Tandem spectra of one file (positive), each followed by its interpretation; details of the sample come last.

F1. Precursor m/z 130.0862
(56.0500 | 6) (C3H6N+ loss of C3H6O2) / (60.0445 | 5) (C2H6NO+ loss of C4H6O) / (61.9588 | 5) / (67.0543 | 6) (C5H7+ loss of CH5NO2) / (71.9291 | 8) / (74.0236 | 69) (C2H4NO2+ loss of C4H8) / (84.0442 | 100) (C4H6NO+ loss of C2H6O) / (84.0807 | 57) (C5H10N+ loss of CH2O2) / (85.0482 | 5) / (85.0647 | 23) (C5H9O+ loss of CH3NO) / (88.0757 | 11) (C4H10NO+ loss of C2H2O) / (88.1119 | 46) / (97.0073 | 6) / (102.0551 | 6) (C4H8NO2+ loss of C2H4) / (112.0756 | 13) (C6H10NO+ loss of H2O) / (125.9602 | 9) / (130.0860 | 32) (precursor)
ID: The ion is C6H12NO2+. Likely class: Carboxylic acids and derivatives. (p = 1.00). Eluted at 2.3 min.
Chance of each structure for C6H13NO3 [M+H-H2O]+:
Hydroxyisoleucine, CC(O)C(C)C(N)C(=O)O, p=0.10
2-amino-4-hydroxyhexanoic acid, CCC(O)CC(N)C(=O)O, p=0.05
not listed, p=0.85

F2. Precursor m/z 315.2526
(55.0544 | 17) (C4H7+) / (57.0700 | 6) (C4H9+) / (63.8933 | 6) / (69.0698 | 30) (C5H9+) / (79.0542 | 19) (C6H7+) / (81.0698 | 26) (C6H9+) / (83.0493 | 9) (C5H7O+) / (93.0697 | 24) (C7H9+) / (95.0856 | 16) (C7H11+) / (97.1011 | 26) (C7H13+) / (111.1166 | 9) (C8H15+) / (121.1011 | 61) (C9H13+) / (139.1113 | 61) (C9H15O+) / (139.1203 | 8) / (149.0954 | 12) (C10H13O+) / (157.1219 | 10) (C9H17O2+) / (185.1176 | 9) (C10H17O3+) / (193.0663 | 7) / (203.1278 | 100) (C10H19O4+) / (259.1902 | 39) (C14H27O4+ loss of C4H8)
ID: [M+H]+ of Dibutyl sebacate (C18H34O4); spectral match. C(CCCCC(=O)OCCCC)CCCC(=O)OCCCC. Belongs to Lipids and lipid-like molecules / Fatty Acyls. Eluted at 2.3 min.

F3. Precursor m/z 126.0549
(53.0390 | 3) / (56.0498 | 3) (C3H6N+ loss of C3H2O2) / (56.9649 | 4) / (70.0651 | 6) (C4H8N+ loss of C2O2) / (76.9359 | 3) / (80.0493 | 22) (C5H6N+ loss of CH2O2) / (81.0335 | 5) (C5H5O+ loss of CH3NO) / (81.0445 | 3) / (84.0444 | 7) (C4H6NO+ loss of C2H2O) / (84.9595 | 27) / (89.9398 | 4) / (90.0052 | 3) / (91.0625 | 4) / (98.0596 | 9) (C5H8NO+ loss of CO) / (102.9702 | 7) / (106.0454 | 3) / (107.9504 | 7) / (108.0443 | 72) (C6H6NO+ loss of H2O) / (126.0549 | 100) (precursor)
ID: C6H8NO2+; most likely C6H7NO2 as [M+H]+. No structure assigned. Likely class: Phenols. (p = 0.92). Eluted at 2.3 min.
Chance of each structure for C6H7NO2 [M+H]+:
4-aminobenzene-1,3-diol, Nc1ccc(O)cc1O, p=0.14
4-Aminocatechol, Nc1ccc(O)c(O)c1, p=0.12
3-aminobenzene-1,2-diol, Nc1cccc(O)c1O, p=0.07
2-aminobenzene-1,3-diol, Nc1c(O)cccc1O, p=0.05
aminohydroquinone, Nc1cc(O)ccc1O, p=0.04
not listed, p=0.58

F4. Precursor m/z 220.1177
(57.0700 | 6) (C4H9+) / (59.0493 | 5) (C3H7O+) / (67.0543 | 5) (C5H7+) / (69.0698 | 6) (C5H9+) / (70.0288 | 4) (C3H4NO+) / (72.0443 | 13) (C3H6NO+) / (73.0284 | 3) (C3H5O2+) / (85.0647 | 11) (C5H9O+) / (87.0804 | 2) (C5H11O+) / (90.0548 | 100) (C3H8NO2+) / (95.0489 | 7) (C6H7O+) / (96.0806 | 3) (C6H10N+) / (98.0234 | 11) (C4H4NO2+) / (100.0391 | 3) (C4H6NO2+) / (103.0751 | 8) (C5H11O2+) / (116.0341 | 13) (C4H6NO3+) / (124.0756 | 14) (C7H10NO+ loss of C2H8O4) / (142.0862 | 6) (C7H12NO2+ loss of C2H6O3) / (166.0862 | 2) (C9H12NO2+ loss of 3 H2O) / (174.1122 | 2) (C8H16NO3+ loss of CH2O2) / (184.0965 | 21) (C9H14NO3+ loss of 2 H2O) / (202.1069 | 31) (C9H16NO4+ loss of H2O) / (220.1174 | 46) (precursor)
ID: Level 2: pantothenic acid | C9H17NO5 | [M+H]+ | CC(C)(CO)C(O)C(=O)NCCC(=O)O. Class: Organic oxygen compounds / Organooxygen compounds. Eluted at 2.3 min.

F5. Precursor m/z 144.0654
(56.0496 | 8) (C3H6N+ loss of C3H4O3) / (57.9350 | 6) / (58.0653 | 10) (C3H8N+ loss of C3H2O3) / (58.9426 | 6) / (70.0651 | 37) (C4H8N+ loss of C2H2O3) / (71.0489 | 6) (C4H7O+ loss of C2H3NO2) / (75.9455 | 8) / (84.0442 | 69) (C4H6NO+ loss of C2H4O2) / (84.9595 | 73) / (85.0645 | 7) (C5H9O+ loss of CHNO2) / (88.0391 | 27) (C3H6NO2+ loss of C3H4O) / (98.0599 | 100) (C5H8NO+ loss of CH2O2) / (98.0962 | 25) / (100.1120 | 7) / (102.9701 | 13) / (116.0700 | 10) (C5H10NO2+ loss of CO) / (116.9718 | 51) / (117.9700 | 7) / (117.9796 | 24) / (126.0549 | 14) (C6H8NO2+ loss of H2O) / (144.0654 | 27) (precursor)
ID: The ion is C6H10NO3+. Likely class: Carboxylic acids and derivatives. (p = 0.99). Eluted at 2.3 min.

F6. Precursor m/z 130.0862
(57.0699 | 6) (C4H9+ loss of C2H3NO2) / (58.0653 | 6) (C3H8N+ loss of C3H4O2) / (60.0443 | 6) (C2H6NO+ loss of C4H6O) / (67.0543 | 12) (C5H7+ loss of CH5NO2) / (72.9372 | 5) / (74.0235 | 70) (C2H4NO2+ loss of C4H8) / (74.0599 | 7) (C3H8NO+ loss of C3H4O) / (84.0443 | 100) (C4H6NO+ loss of C2H6O) / (84.0807 | 65) (C5H10N+ loss of CH2O2) / (85.0478 | 9) / (85.0648 | 22) (C5H9O+ loss of CH3NO) / (87.0039 | 11) / (88.0505 | 5) / (88.0756 | 8) (C4H10NO+ loss of C2H2O) / (88.1121 | 46) / (102.0911 | 11) (C5H12NO+ loss of CO) / (112.0753 | 11) (C6H10NO+ loss of H2O) / (130.0862 | 37) (precursor)
ID: The ion is C6H12NO2+. Likely class: Carboxylic acids and derivatives. (p = 1.00). Eluted at 2.3 min.
Chance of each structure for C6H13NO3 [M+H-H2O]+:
Hydroxyisoleucine, CC(O)C(C)C(N)C(=O)O, p=0.10
2-amino-4-hydroxyhexanoic acid, CCC(O)CC(N)C(=O)O, p=0.05
not listed, p=0.85

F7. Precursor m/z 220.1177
(57.0701 | 6) (C4H9+) / (59.0492 | 6) (C3H7O+) / (67.0542 | 6) (C5H7+) / (69.0699 | 7) (C5H9+) / (70.0287 | 8) (C3H4NO+) / (72.0444 | 12) (C3H6NO+) / (73.0283 | 3) (C3H5O2+) / (85.0645 | 14) (C5H9O+) / (90.0548 | 100) (C3H8NO2+) / (95.0490 | 6) (C6H7O+) / (98.0235 | 11) (C4H4NO2+) / (100.0388 | 3) (C4H6NO2+) / (103.0752 | 8) (C5H11O2+) / (116.0341 | 16) (C4H6NO3+) / (124.0756 | 15) (C7H10NO+ loss of C2H8O4) / (142.0865 | 7) (C7H12NO2+ loss of C2H6O3) / (184.0964 | 20) (C9H14NO3+ loss of 2 H2O) / (202.1071 | 28) (C9H16NO4+ loss of H2O) / (220.1174 | 42) (precursor)
ID: pantothenic acid, C9H17NO5, [M+H]+, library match (level 2). SMILES CC(C)(CO)C(O)C(=O)NCCC(=O)O. (Organic oxygen compounds > Organooxygen compounds). Eluted at 2.4 min.

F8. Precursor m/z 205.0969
(55.9346 | 10) / (90.9475 | 6) / (118.0650 | 38) (C8H8N+ loss of C3H5NO2) / (123.9454 | 3) / (128.9504 | 6) / (130.0650 | 3) (C9H8N+ indolylmethyl (quinolinium)) / (132.0809 | 13) (C9H10N+ loss of C2H3NO2) / (135.9454 | 3) / (136.9532 | 2) / (142.0651 | 4) (C10H8N+ loss of CH5NO2) / (143.0730 | 7) / (144.0807 | 17) (C10H10N+ loss of CH3NO2) / (146.0599 | 98) (C9H8NO+ loss of C2H5NO) / (146.9612 | 5) / (149.0231 | 6) / (159.0916 | 10) (C10H11N2+ tryptophan immonium) / (163.9400 | 7) / (170.0597 | 6) (C11H8NO+ loss of H2O + NH3) / (181.9507 | 15) / (188.0704 | 100) (C11H10NO2+ loss of NH3) / (205.0960 | 3) (precursor)
ID: C11H12N2O2, seen as [M+H]+. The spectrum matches Tryptophan, NC(Cc1c[nH]c2ccccc12)C(=O)O (MSI level 2). Class: Organoheterocyclic compounds > Indoles and derivatives. Eluted at 2.4 min.

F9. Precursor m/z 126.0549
(53.0388 | 2) (C4H5+ loss of C2H3NO2) / (55.0545 | 4) (C4H7+ loss of C2HNO2) / (56.0498 | 2) (C3H6N+ loss of C3H2O2) / (56.9650 | 3) / (62.9631 | 3) / (70.0650 | 6) (C4H8N+ loss of C2O2) / (71.9294 | 3) / (80.0492 | 16) (C5H6N+ loss of CH2O2) / (81.0335 | 5) (C5H5O+ loss of CH3NO) / (84.0443 | 9) (C4H6NO+ loss of C2H2O) / (84.0804 | 3) / (84.9596 | 23) / (89.9398 | 5) / (98.0598 | 9) (C5H8NO+ loss of CO) / (102.9703 | 6) / (107.9501 | 8) / (108.0443 | 58) (C6H6NO+ loss of H2O) / (126.0549 | 100) (precursor)
ID: The ion is C6H8NO2+. (p = 1.00). Eluted at 2.4 min.
Chance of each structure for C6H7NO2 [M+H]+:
4-Aminocatechol, Nc1ccc(O)c(O)c1, p=0.16
4-aminobenzene-1,3-diol, Nc1ccc(O)cc1O, p=0.06
CC(=O)c1cc[nH]c1O (in silico), p=0.03
not listed, p=0.75

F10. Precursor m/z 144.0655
(55.0545 | 9) (C4H7+ loss of C2H3NO3) / (56.0496 | 5) (C3H6N+ loss of C3H4O3) / (57.0701 | 7) (C4H9+ loss of C2HNO3) / (57.9353 | 6) / (58.0653 | 16) (C3H8N+ loss of C3H2O3) / (58.9429 | 7) / (58.9959 | 6) / (70.0650 | 46) (C4H8N+ loss of C2H2O3) / (72.0807 | 8) (C4H10N+ loss of C2O3) / (74.0597 | 6) (C3H8NO+ loss of C3H2O2) / (84.0442 | 41) (C4H6NO+ loss of C2H4O2) / (84.9596 | 80) / (88.0391 | 33) (C3H6NO2+ loss of C3H4O) / (98.0600 | 100) (C5H8NO+ loss of CH2O2) / (98.0964 | 37) / (102.0551 | 7) (C4H8NO2+ loss of C2H2O) / (102.9702 | 14) / (116.0701 | 9) (C5H10NO2+ loss of CO) / (116.9718 | 52) / (117.9796 | 27) / (120.9805 | 8) / (144.0656 | 36) (precursor)
ID: The ion is C6H10NO3+. Likely class: Carboxylic acids and derivatives. (p = 0.99). Eluted at 2.4 min.

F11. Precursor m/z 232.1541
(60.0809 | 8) (C3H10N+) / (85.0283 | 100) (C4H5O2+) / (144.1024 | 2) (C7H14NO2+ loss of C4H8O2) / (173.0808 | 10) (C8H13O4+ loss of C3H9N) / (232.1538 | 31) (precursor)
ID: CAR 4:0, C11H22NO4, [M]+ (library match). (acylcarnitine). Eluted at 2.4 min.

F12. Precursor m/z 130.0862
(56.0496 | 10) (C3H6N+ loss of C3H6O2) / (57.0701 | 9) (C4H9+ loss of C2H3NO2) / (58.0653 | 6) (C3H8N+ loss of C3H4O2) / (60.0446 | 7) (C2H6NO+ loss of C4H6O) / (67.0544 | 10) (C5H7+ loss of CH5NO2) / (71.0492 | 6) (C4H7O+ loss of C2H5NO) / (74.0236 | 78) (C2H4NO2+ loss of C4H8) / (84.0443 | 100) (C4H6NO+ loss of C2H6O) / (84.0807 | 74) (C5H10N+ loss of CH2O2) / (85.0647 | 19) (C5H9O+ loss of CH3NO) / (87.0041 | 6) / (88.1121 | 39) / (97.0077 | 7) / (102.0911 | 8) (C5H12NO+ loss of CO) / (112.0756 | 12) (C6H10NO+ loss of H2O) / (125.9611 | 8) / (130.0859 | 44) (precursor)
ID: The ion is C6H12NO2+. Likely class: Carboxylic acids and derivatives. (p = 1.00). Eluted at 2.4 min.
Chance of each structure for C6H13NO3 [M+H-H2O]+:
Hydroxyisoleucine, CC(O)C(C)C(N)C(=O)O, p=0.10
2-amino-4-hydroxyhexanoic acid, CCC(O)CC(N)C(=O)O, p=0.05
not listed, p=0.85

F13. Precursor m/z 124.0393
(68.0494 | 4) (C4H6N+ loss of C2O2) / (80.0491 | 5) (C5H6N+ loss of CO2) / (84.8817 | 3) / (96.0443 | 36) (C5H6NO+ loss of CO) / (112.0391 | 23) / (124.0392 | 100) (precursor)
ID: The ion is C6H6NO2+. (p = 0.98). Eluted at 2.4 min.
Chance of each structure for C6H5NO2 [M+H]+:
5-hydroxypyridine-2-carbaldehyde, O=Cc1ccc(O)cn1, p=0.10
3-hydroxypyridine-2-carbaldehyde, O=Cc1ncccc1O, p=0.04
4-oxo-1H-pyridine-2-carbaldehyde, O=Cc1cc(=O)cc[nH]1, p=0.04
[1,3]dioxolo[4,5-b]pyridine, c1cnc2c(c1)OCO2, p=0.04
not listed, p=0.78

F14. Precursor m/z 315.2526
(55.0544 | 14) (C4H7+) / (67.0543 | 9) (C5H7+) / (69.0698 | 35) (C5H9+) / (79.0540 | 13) (C6H7+) / (81.0698 | 28) (C6H9+) / (84.9284 | 8) / (93.0698 | 22) (C7H9+) / (95.0855 | 19) (C7H11+) / (97.0650 | 16) (C6H9O+) / (97.1011 | 19) (C7H13+) / (101.1106 | 7) / (119.0861 | 9) (C9H11+) / (121.1012 | 56) (C9H13+) / (129.1073 | 8) / (139.1117 | 62) (C9H15O+) / (203.1274 | 100) (C10H19O4+) / (227.7769 | 8) / (259.1890 | 45)
ID: Dibutyl sebacate, C18H34O4, [M+H]+, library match (level 2). SMILES CCCCOC(=O)CCCCCCCCC(=O)OCCCC Stereochemistry is not determined. (Fatty Acyls). Eluted at 2.4 min.

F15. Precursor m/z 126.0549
(53.0388 | 2) / (55.0546 | 2) / (56.9648 | 3) / (70.0650 | 4) (C4H8N+ loss of C2O2) / (80.0492 | 18) (C5H6N+ loss of CH2O2) / (81.0335 | 4) (C5H5O+ loss of CH3NO) / (84.0443 | 4) (C4H6NO+ loss of C2H2O) / (84.0807 | 5) / (84.9596 | 20) / (89.9398 | 5) / (92.9851 | 2) / (98.0600 | 7) (C5H8NO+ loss of CO) / (102.9700 | 4) / (107.9507 | 5) / (108.0443 | 63) (C6H6NO+ loss of H2O) / (109.0282 | 3) (C6H5O2+ loss of NH3) / (126.0548 | 100) (precursor)
ID: C6H8NO2+; most likely C6H7NO2 as [M+H]+. No structure assigned. Likely class: Phenols. (p = 0.94). Eluted at 2.4 min.
Chance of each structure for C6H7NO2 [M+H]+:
4-aminobenzene-1,3-diol, Nc1ccc(O)cc1O, p=0.15
4-Aminocatechol, Nc1ccc(O)c(O)c1, p=0.12
3-aminobenzene-1,2-diol, Nc1cccc(O)c1O, p=0.07
2-aminobenzene-1,3-diol, Nc1c(O)cccc1O, p=0.05
aminohydroquinone, Nc1cc(O)ccc1O, p=0.04
not listed, p=0.57

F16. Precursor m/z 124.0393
(62.0143 | 3) / (73.8746 | 3) / (87.9469 | 3) / (96.0443 | 41) (C5H6NO+ loss of CO) / (112.0390 | 20) / (121.1493 | 3) / (124.0392 | 100) (precursor)
ID: C6H6NO2+; most likely C6H5NO2 as [M+H]+. No structure assigned. (p = 0.93). Eluted at 2.5 min.

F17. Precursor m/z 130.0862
(56.0496 | 14) (C3H6N+ loss of C3H6O2) / (57.0699 | 9) (C4H9+ loss of C2H3NO2) / (67.0543 | 15) (C5H7+ loss of CH5NO2) / (71.9292 | 7) / (74.0236 | 81) (C2H4NO2+ loss of C4H8) / (74.0598 | 9) (C3H8NO+ loss of C3H4O) / (84.0442 | 100) (C4H6NO+ loss of C2H6O) / (84.0807 | 67) (C5H10N+ loss of CH2O2) / (85.0646 | 22) (C5H9O+ loss of CH3NO) / (87.0040 | 9) / (88.0754 | 7) (C4H10NO+ loss of C2H2O) / (88.1119 | 38) / (107.9505 | 9) / (112.0755 | 15) (C6H10NO+ loss of H2O) / (113.0599 | 7) (C6H9O2+ loss of NH3) / (113.9632 | 7) / (125.9602 | 9) / (130.0857 | 44) (precursor)
ID: The ion is C6H12NO2+. Likely class: Carboxylic acids and derivatives. (p = 1.00). Eluted at 2.5 min.
Chance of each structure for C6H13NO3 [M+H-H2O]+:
Hydroxyisoleucine, CC(O)C(C)C(N)C(=O)O, p=0.10
2-amino-4-hydroxyhexanoic acid, CCC(O)CC(N)C(=O)O, p=0.05
not listed, p=0.85

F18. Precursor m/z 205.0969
(55.9346 | 3) / (115.0539 | 3) (C9H7+ loss of C2H6N2O2) / (117.0698 | 3) (C9H9+ loss of C2H4N2O2) / (118.0649 | 42) (C8H8N+ loss of C3H5NO2) / (130.0648 | 3) (C9H8N+ indolylmethyl (quinolinium)) / (132.0806 | 10) (C9H10N+ loss of C2H3NO2) / (142.0652 | 4) (C10H8N+ loss of CH5NO2) / (143.0727 | 6) / (144.0806 | 22) (C10H10N+ loss of CH3NO2) / (146.0598 | 95) (C9H8NO+ loss of C2H5NO) / (159.0915 | 10) (C10H11N2+ tryptophan immonium) / (160.0753 | 2) (C10H10NO+ loss of CH3NO) / (170.0599 | 7) (C11H8NO+ loss of H2O + NH3) / (188.0702 | 100) (C11H10NO2+ loss of NH3)
ID: Putatively Tryptophan (C11H12N2O2, [M+H]+): c1(CC(N)C(=O)O)c[nH]c2ccccc12. Compound class: Organoheterocyclic compounds > Indoles and derivatives. Eluted at 2.5 min.

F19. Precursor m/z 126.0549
(55.0544 | 4) (C4H7+ loss of C2HNO2) / (56.0496 | 5) (C3H6N+ loss of C3H2O2) / (56.9651 | 2) / (70.0650 | 8) (C4H8N+ loss of C2O2) / (71.9293 | 3) / (80.0493 | 21) (C5H6N+ loss of CH2O2) / (81.0334 | 4) (C5H5O+ loss of CH3NO) / (84.0443 | 7) (C4H6NO+ loss of C2H2O) / (84.0810 | 5) / (84.9595 | 26) / (98.0600 | 8) (C5H8NO+ loss of CO) / (102.9702 | 4) / (107.9503 | 5) / (108.0443 | 63) (C6H6NO+ loss of H2O) / (109.0286 | 4) (C6H5O2+ loss of NH3) / (120.9802 | 2) / (126.0549 | 100) (precursor)
ID: C6H8NO2+; most likely C6H7NO2 as [M+H]+. No structure assigned. Likely class: Phenols. (p = 0.94). Eluted at 2.5 min.
Chance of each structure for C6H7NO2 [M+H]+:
4-aminobenzene-1,3-diol, Nc1ccc(O)cc1O, p=0.15
4-Aminocatechol, Nc1ccc(O)c(O)c1, p=0.12
3-aminobenzene-1,2-diol, Nc1cccc(O)c1O, p=0.07
2-aminobenzene-1,3-diol, Nc1c(O)cccc1O, p=0.05
aminohydroquinone, Nc1cc(O)ccc1O, p=0.04
not listed, p=0.57

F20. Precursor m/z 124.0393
(68.0493 | 3) (C4H6N+ loss of C2O2) / (75.0722 | 3) / (80.0493 | 3) (C5H6N+ loss of CO2) / (96.0442 | 33) (C5H6NO+ loss of CO) / (105.0544 | 3) / (112.0392 | 20) / (124.0392 | 100) (precursor)
ID: The ion is C6H6NO2+. (p = 1.00). Eluted at 2.5 min.

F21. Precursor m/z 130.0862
(56.0496 | 10) (C3H6N+ loss of C3H6O2) / (57.0701 | 11) (C4H9+ loss of C2H3NO2) / (60.0444 | 10) (C2H6NO+ loss of C4H6O) / (67.0540 | 14) (C5H7+ loss of CH5NO2) / (70.0649 | 7) (C4H8N+ loss of C2H4O2) / (72.9374 | 8) / (74.0235 | 89) (C2H4NO2+ loss of C4H8) / (84.0443 | 100) (C4H6NO+ loss of C2H6O) / (84.0806 | 83) (C5H10N+ loss of CH2O2) / (85.0646 | 22) (C5H9O+ loss of CH3NO) / (88.1120 | 54) / (102.0913 | 11) (C5H12NO+ loss of CO) / (125.9614 | 12) / (130.0858 | 52) (precursor)
ID: The ion is C6H12NO2+. Likely class: Carboxylic acids and derivatives. (p = 1.00). Eluted at 2.5 min.
Chance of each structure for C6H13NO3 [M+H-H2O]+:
Hydroxyisoleucine, CC(O)C(C)C(N)C(=O)O, p=0.10
2-amino-4-hydroxyhexanoic acid, CCC(O)CC(N)C(=O)O, p=0.05
not listed, p=0.85

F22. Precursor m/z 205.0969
(55.9345 | 4) / (74.0236 | 2) (C2H4NO2+) / (115.0541 | 3) (C9H7+ loss of C2H6N2O2) / (117.0698 | 3) (C9H9+ loss of C2H4N2O2) / (118.0649 | 40) (C8H8N+ loss of C3H5NO2) / (128.9506 | 2) / (130.0646 | 4) (C9H8N+ indolylmethyl (quinolinium)) / (132.0806 | 11) (C9H10N+ loss of C2H3NO2) / (142.0652 | 5) (C10H8N+ loss of CH5NO2) / (143.0724 | 5) / (144.0806 | 21) (C10H10N+ loss of CH3NO2) / (146.0599 | 96) (C9H8NO+ loss of C2H5NO) / (159.0915 | 9) (C10H11N2+ tryptophan immonium) / (170.0597 | 9) (C11H8NO+ loss of H2O + NH3) / (181.9510 | 3) / (188.0703 | 100) (C11H10NO2+ loss of NH3)
ID: C11H12N2O2, seen as [M+H]+. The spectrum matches Tryptophan, c1[nH]c2ccccc2c1CC(N)C(=O)O (MSI level 2). Belongs to Indoles and derivatives. Eluted at 2.5 min.

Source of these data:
Sample origin: Mus musculus
MS platform: Q Exactive
Genotype: Baat knockout
Extract: 70% methanol
Material: jejunum
Data set: BAAT knockout mouse metabolome
